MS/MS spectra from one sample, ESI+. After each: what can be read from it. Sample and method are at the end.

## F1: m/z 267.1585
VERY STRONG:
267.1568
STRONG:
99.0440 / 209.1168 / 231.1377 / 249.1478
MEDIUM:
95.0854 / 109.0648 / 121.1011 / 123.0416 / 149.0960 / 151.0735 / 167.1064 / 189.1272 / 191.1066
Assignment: No confident match or formula. RT = 4.0 min

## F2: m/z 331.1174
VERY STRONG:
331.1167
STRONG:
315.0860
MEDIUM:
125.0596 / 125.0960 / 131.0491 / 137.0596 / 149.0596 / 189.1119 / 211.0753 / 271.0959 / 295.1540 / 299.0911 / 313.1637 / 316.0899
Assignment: The ion is C18H19O6+. RT = 4.0 min.
Peaks:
- m/z 125.0596 C7H9O2+
- m/z 125.0960 C8H13O+
- m/z 131.0491 C9H7O+
- m/z 137.0596 C8H9O2+ (loss of C10H10O4)
- m/z 149.0596 C9H9O2+ (loss of C9H10O4)
- m/z 211.0753 C14H11O2+ (loss of C4H8O4)
- m/z 271.0959 C16H15O4+ (loss of C2H4O2)
- m/z 299.0911 C17H15O5+ (loss of CH4O)
- m/z 315.0860 C17H15O6+ (loss of CH4)
- m/z 331.1167 C18H19O6+ precursor

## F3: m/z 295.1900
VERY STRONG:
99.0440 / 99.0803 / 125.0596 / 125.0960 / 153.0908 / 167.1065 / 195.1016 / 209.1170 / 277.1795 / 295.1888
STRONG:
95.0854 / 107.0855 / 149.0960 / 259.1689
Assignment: C17H27O4+; most likely C17H26O4 as [M+H]+. No structure assigned. RT = 4.0 min.
Peaks:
- m/z 95.0854 C7H11+
- m/z 99.0440 C5H7O2+ (loss of C12H20O2)
- m/z 99.0803 C6H11O+ (loss of C11H16O3)
- m/z 107.0855 C8H11+ (loss of C9H16O4)
- m/z 125.0596 C7H9O2+ (loss of C10H18O2)
- m/z 125.0960 C8H13O+ (loss of C9H14O3)
- m/z 149.0960 C10H13O+ (loss of C7H14O3)
- m/z 153.0908 C9H13O2+ (loss of C8H14O2)
- m/z 167.1065 C10H15O2+ (loss of C7H12O2)
- m/z 195.1016 C11H15O3+ (loss of C6H12O)
- m/z 209.1170 C12H17O3+ (loss of C5H10O)
- m/z 259.1689 C17H23O2+ (loss of 2 H2O)
- m/z 277.1795 C17H25O3+ (loss of H2O)
- m/z 295.1888 C17H27O4+ precursor

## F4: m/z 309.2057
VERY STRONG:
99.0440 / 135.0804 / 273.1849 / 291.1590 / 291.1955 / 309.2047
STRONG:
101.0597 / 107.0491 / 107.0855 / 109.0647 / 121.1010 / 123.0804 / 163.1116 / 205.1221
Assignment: The ion is C18H29O4+. RT = 4.0 min.
Peaks:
- m/z 99.0440 C5H7O2+
- m/z 101.0597 C5H9O2+
- m/z 107.0491 C7H7O+
- m/z 107.0855 C8H11+
- m/z 109.0647 C7H9O+
- m/z 121.1010 C9H13+ (loss of C9H16O4)
- m/z 123.0804 C8H11O+ (loss of C10H18O3)
- m/z 135.0804 C9H11O+ (loss of C9H18O3)
- m/z 163.1116 C11H15O+ (loss of C7H14O3)
- m/z 205.1221 C13H17O2+ (loss of C5H12O2)
- m/z 273.1849 C18H25O2+ (loss of 2 H2O)
- m/z 291.1955 C18H27O3+ (loss of H2O)
- m/z 309.2047 C18H29O4+ precursor

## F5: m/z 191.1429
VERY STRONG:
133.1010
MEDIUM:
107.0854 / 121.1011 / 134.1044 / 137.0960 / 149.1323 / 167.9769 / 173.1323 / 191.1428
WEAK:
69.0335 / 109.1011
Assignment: The ion is C13H19O+. RT = 4.0 min.
Peaks:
- m/z 69.0335 C4H5O+ (loss of C9H14)
- m/z 107.0854 C8H11+ (loss of C5H8O)
- m/z 109.1011 C8H13+ (loss of C5H6O)
- m/z 121.1011 C9H13+ (loss of C4H6O)
- m/z 133.1010 C10H13+ (loss of C3H6O)
- m/z 137.0960 C9H13O+ (loss of C4H6)
- m/z 149.1323 C11H17+ (loss of C2H2O)
- m/z 173.1323 C13H17+ (loss of H2O)
- m/z 191.1428 C13H19O+ precursor

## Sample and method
Source given for the study: built environment
Mass spectrometer: Q Exactive
Extract: 50% ethanol
Surface location: floor_addIfOfficeOrLab
Material: metal surface swab
Method: C18 positive ESI Q Exactive Plus
Setting: teaching building
Study: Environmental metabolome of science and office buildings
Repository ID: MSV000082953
